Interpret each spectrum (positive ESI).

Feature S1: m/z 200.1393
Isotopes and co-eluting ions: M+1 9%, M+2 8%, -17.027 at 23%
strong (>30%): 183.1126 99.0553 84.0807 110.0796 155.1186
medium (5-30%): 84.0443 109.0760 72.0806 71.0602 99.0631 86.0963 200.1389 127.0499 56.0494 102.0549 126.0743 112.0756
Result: Ion formula C9H18N3O2+; adduct and structure open. Retention time: 7.8 min. Energy setting: 50.
Peak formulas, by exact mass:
56.0494 C3H6N+
71.0602 C3H7N2+
72.0806 C4H10N+
84.0443 C4H6NO+
84.0807 C5H10N+
86.0963 C5H12N+
99.0553 C4H7N2O+
102.0549 C4H8NO2+
109.0760 C6H9N2+
112.0756 C6H10NO+
127.0499 C5H7N2O2+
155.1186 C8H15N2O+
183.1126 C9H15N2O2+
200.1389 C9H18N3O2+ precursor

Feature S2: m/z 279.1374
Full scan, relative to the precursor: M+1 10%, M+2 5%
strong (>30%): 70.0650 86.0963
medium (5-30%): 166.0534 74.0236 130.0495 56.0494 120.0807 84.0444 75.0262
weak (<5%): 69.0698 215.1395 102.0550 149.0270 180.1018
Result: Likely formula C11H22N2O4S ([M+H]+, ion C11H23N2O4S+). Retention time: 7.8 min. Energy setting: 50.
Peak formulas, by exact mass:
56.0494 C3H6N+
69.0698 C5H9+
70.0650 C4H8N+
74.0236 C2H4NO2+
84.0444 C4H6NO+
86.0963 C5H12N+
102.0550 C4H8NO2+
120.0807 C8H10N+
130.0495 C5H8NO3+
166.0534 C5H12NO3S+
215.1395 C10H19N2O3+
Structure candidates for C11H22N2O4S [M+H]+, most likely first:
Ile-Met(O), CCC(C)C(N)C(=O)NC(CC[S+](C)[O-])C(=O)O (32%)
CC(C)CC(N)C(=O)NC(CCS(C)=O)C(=O)O (9%)
something else (59%)

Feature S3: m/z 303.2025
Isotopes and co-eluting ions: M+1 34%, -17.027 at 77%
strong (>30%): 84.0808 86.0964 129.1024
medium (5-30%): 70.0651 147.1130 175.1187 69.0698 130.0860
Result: Likely formula C13H26N4O4 ([M+H]+, ion C13H27N4O4+). Retention time: 7.8 min. Energy setting: 50.
Peak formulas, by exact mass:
69.0698 C5H9+
70.0651 C4H8N+
84.0808 C5H10N+
86.0964 C5H12N+
129.1024 C6H13N2O+
130.0860 C6H12NO2+
147.1130 C6H15N2O2+
175.1187 C6H15N4O2+
Structure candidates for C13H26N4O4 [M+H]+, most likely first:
CCC(C)C(NC(N)=O)C(=O)NC(CCCCN)C(=O)O (in silico) (17%)
something else (83%)

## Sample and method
Instrument: Thermo Orbitrap Exploris 240
This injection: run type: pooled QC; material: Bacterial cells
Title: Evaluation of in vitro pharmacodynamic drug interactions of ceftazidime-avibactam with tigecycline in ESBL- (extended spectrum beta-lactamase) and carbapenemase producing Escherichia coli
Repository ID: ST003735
